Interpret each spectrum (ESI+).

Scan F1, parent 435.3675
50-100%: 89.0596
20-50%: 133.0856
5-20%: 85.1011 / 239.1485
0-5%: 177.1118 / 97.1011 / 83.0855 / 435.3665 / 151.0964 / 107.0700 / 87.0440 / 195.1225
Composition C24H51O6+; not identified further. Class: Organooxygen compounds. Confidence 1.00. Retention time: 7.3 min.
Assigned peaks: 85.1011 = C6H13+; 239.1485 = C10H23O6+; 435.3665 = C24H51O6+ (precursor)

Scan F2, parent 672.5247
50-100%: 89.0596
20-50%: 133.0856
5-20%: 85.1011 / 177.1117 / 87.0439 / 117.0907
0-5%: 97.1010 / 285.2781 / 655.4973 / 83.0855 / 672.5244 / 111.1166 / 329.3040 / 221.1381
Ion C34H74NO11+, likely [M+NH4]+ of C34H70O11; structure open. Class: Organooxygen compounds. Confidence 0.98. Retention time: 7.2 min.
Ranked candidates for C34H70O11 [M+NH4]+: CCCCCCCCCCCCCCOCCOCCOCCOCCOCCOCCOCCOCCOCCOCCO, p=0.50; other, p=0.50
Assigned peaks: 85.1011 = C6H13+; 87.0439 = C4H7O2+; 89.0596 = C4H9O2+; 97.1010 = C7H13+; 117.0907 = C6H13O2+; 133.0856 = C6H13O3+; 177.1117 = C8H17O4+; 672.5244 = C34H74NO11+ (precursor)

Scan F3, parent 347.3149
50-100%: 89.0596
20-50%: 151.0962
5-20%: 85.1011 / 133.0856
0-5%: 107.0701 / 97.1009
Ion C20H43O4+, likely [M+H]+ of C20H42O4; structure open. Class: Organooxygen compounds. Confidence 0.99. Retention time: 7.4 min.
Ranked candidates for C20H42O4 [M+H]+: 2-[2-(2-tetradecoxyethoxy)ethoxy]ethanol, CCCCCCCCCCCCCCOCCOCCOCCO, p=0.59; other, p=0.41
Assigned peaks: 85.1011 = C6H13+; 107.0701 = C4H11O3+; 151.0962 = C6H15O4+

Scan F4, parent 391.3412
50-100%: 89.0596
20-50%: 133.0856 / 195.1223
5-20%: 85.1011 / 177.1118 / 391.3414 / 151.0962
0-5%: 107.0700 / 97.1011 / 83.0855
Composition C22H47O5+; not identified further. Class: Organooxygen compounds. Confidence 1.00. Retention time: 7.3 min.
Assigned peaks: 85.1011 = C6H13+; 107.0700 = C4H11O3+; 151.0962 = C6H15O4+; 195.1223 = C8H19O5+; 391.3414 = C22H47O5+ (precursor)

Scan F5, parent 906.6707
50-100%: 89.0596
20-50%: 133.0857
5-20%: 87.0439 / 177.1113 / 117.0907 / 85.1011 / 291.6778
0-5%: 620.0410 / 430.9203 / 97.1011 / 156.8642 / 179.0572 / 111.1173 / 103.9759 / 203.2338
Ion C45H96NO16+, likely [M+NH4]+ of C45H92O16; structure open. Confidence 0.90. Retention time: 7.4 min.
Ranked candidates for C45H92O16 [M+NH4]+: CCCCCCCCCCCCCCCOCCOCCOCCOCCOCCOCCOCCOCCOCCOCCOCCOCCOCCOCCOCCO, p=0.22; other, p=0.78
Assigned peaks: 85.1011 = C6H13+; 87.0439 = C4H7O2+; 89.0596 = C4H9O2+; 97.1011 = C7H13+; 111.1173 = C8H15+; 117.0907 = C6H13O2+; 133.0857 = C6H13O3+; 177.1113 = C8H17O4+

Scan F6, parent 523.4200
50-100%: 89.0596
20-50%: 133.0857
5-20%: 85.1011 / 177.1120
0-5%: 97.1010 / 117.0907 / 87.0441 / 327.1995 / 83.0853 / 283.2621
Ion C28H59O8+, likely [M+H]+ of C28H58O8; structure open. Class: Organooxygen compounds. Confidence 0.98. Retention time: 7.3 min.
Ranked candidates for C28H58O8 [M+H]+: CCCCCCCCCCCCCCOCCOCCOCCOCCOCCOCCOCCO, p=0.47; other, p=0.53
Assigned peaks: 85.1011 = C6H13+; 97.1010 = C7H13+; 117.0907 = C6H13O2+

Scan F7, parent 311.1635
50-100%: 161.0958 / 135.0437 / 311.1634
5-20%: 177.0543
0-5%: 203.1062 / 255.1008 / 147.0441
C20H22O3, seen as [M+H]+. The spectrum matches Avobenzone, COc1ccc(C(=O)CC(=O)c2ccc(C(C)(C)C)cc2)cc1 (MSI level 2). A positional isomer or stereoisomer could give the same spectrum. Belongs to Linear 1,3-diarylpropanoids. Retention time: 7.1 min.
Assigned peaks: 135.0437 = C8H7O2+ methylenedioxybenzyl or methoxybenzoyl; 147.0441 = C9H7O2+; 161.0958 = C11H13O+; 177.0543 = C10H9O3+; 203.1062 = C13H15O2+; 255.1008 = C16H15O3+ loss of C4H8; 311.1634 = C20H23O3+ (precursor)

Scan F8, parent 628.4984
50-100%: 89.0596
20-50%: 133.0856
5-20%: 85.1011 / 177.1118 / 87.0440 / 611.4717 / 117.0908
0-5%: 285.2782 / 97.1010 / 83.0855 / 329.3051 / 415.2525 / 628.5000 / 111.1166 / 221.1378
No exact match. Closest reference: Polidocanol, CCCCCCCCCCCCOCCOCCOCCOCCOCCOCCOCCOCCOCCO ([M+NH4]+ 600.4681), shifted by +28.0313 (+C2H4). Ion C32H70NO10+, neutral C32H66O10. Suggests C2H4 more (chain two carbons longer, or two methyls). The scaffold is a hypothesis. Retention time: 7.2 min.
Assigned peaks: 83.0855 = C6H11+; 85.1011 = C6H13+; 87.0440 = C4H7O2+; 89.0596 = C4H9O2+; 97.1010 = C7H13+; 111.1166 = C8H15+; 117.0908 = C6H13O2+; 133.0856 = C6H13O3+; 177.1118 = C8H17O4+; 221.1378 = C10H21O5+; 285.2782 = C18H37O2+; 329.3051 = C20H41O3+; 415.2525 = C18H39O10+; 611.4717 = C32H67O10+ loss of NH3; 628.5000 = C32H70NO10+ (precursor)

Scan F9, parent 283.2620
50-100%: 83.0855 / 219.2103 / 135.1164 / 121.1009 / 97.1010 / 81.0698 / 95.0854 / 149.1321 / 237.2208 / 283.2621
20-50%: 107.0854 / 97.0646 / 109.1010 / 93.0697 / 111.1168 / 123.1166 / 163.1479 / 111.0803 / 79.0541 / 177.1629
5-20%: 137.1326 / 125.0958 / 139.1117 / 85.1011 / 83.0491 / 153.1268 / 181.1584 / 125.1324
Tentative: FA 18:1 (C18H34O2, [M+H]+). The chain is known only by its carbons and double bonds. Belongs to fatty acid. Retention time: 7.3 min.
Assigned peaks: 79.0541 = C6H7+; 81.0698 = C6H9+; 83.0855 = C6H11+; 85.1011 = C6H13+; 93.0697 = C7H9+; 95.0854 = C7H11+; 97.0646 = C6H9O+; 97.1010 = C7H13+; 107.0854 = C8H11+; 109.1010 = C8H13+; 111.0803 = C7H11O+; 111.1168 = C8H15+; 121.1009 = C9H13+; 123.1166 = C9H15+; 125.0958 = C8H13O+; 135.1164 = C10H15+; 137.1326 = C10H17+; 139.1117 = C9H15O+; 149.1321 = C11H17+; 219.2103 = C16H27+ loss of C2H8O2; 283.2621 = C18H35O2+ (precursor)

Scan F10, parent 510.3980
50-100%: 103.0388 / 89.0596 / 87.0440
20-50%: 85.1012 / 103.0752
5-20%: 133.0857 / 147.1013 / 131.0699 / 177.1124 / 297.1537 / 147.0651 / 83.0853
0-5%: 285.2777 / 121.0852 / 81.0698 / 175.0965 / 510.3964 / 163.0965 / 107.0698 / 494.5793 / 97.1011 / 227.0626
Ion C26H56NO8+, likely [M+NH4]+ of C26H52O8; structure open. Confidence 0.94. Retention time: 7.2 min.
Ranked candidates for C26H52O8 [M+NH4]+: CCCCCCCCCCCCCCOCCOCCOCCOCCOCCOCC(=O)O, p=0.13; other, p=0.87
Assigned peaks: 81.0698 = C6H9+; 83.0853 = C6H11+; 85.1012 = C6H13+; 87.0440 = C4H7O2+; 89.0596 = C4H9O2+; 103.0388 = C4H7O3+; 103.0752 = C5H11O2+; 121.0852 = C5H13O3+; 131.0699 = C6H11O3+; 133.0857 = C6H13O3+; 147.0651 = C6H11O4+; 147.1013 = C7H15O3+; 175.0965 = C8H15O4+; 177.1124 = C8H17O4+; 285.2777 = C18H37O2+; 297.1537 = C12H25O8+; 510.3964 = C26H56NO8+ (precursor)

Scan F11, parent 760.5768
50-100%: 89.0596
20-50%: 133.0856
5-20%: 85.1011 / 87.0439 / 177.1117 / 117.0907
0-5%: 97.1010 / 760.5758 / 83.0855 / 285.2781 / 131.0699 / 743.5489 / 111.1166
Ion C38H82NO13+, likely [M+NH4]+ of C38H78O13; structure open. Class: Organooxygen compounds. Confidence 0.97. Retention time: 7.1 min.
Ranked candidates for C38H78O13 [M+NH4]+: CCCCCCCCCCCCCCOCCOCCOCCOCCOCCOCCOCCOCCOCCOCCOCCOCCO, p=0.30; other, p=0.70
Assigned peaks: 85.1011 = C6H13+; 87.0439 = C4H7O2+; 89.0596 = C4H9O2+; 97.1010 = C7H13+; 117.0907 = C6H13O2+; 133.0856 = C6H13O3+; 177.1117 = C8H17O4+; 760.5758 = C38H82NO13+ (precursor)

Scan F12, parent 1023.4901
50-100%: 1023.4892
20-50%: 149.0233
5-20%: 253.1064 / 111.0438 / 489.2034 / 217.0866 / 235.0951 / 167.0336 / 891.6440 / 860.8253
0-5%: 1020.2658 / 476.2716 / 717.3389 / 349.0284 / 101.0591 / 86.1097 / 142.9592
Not annotated. Retention time: 7.4 min.

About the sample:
Organism listed for the study: Homo sapiens
MS platform: Q Exactive
Material: surface swab
Setting: house
Extract: ethanol
Project: Homechem LCMS data
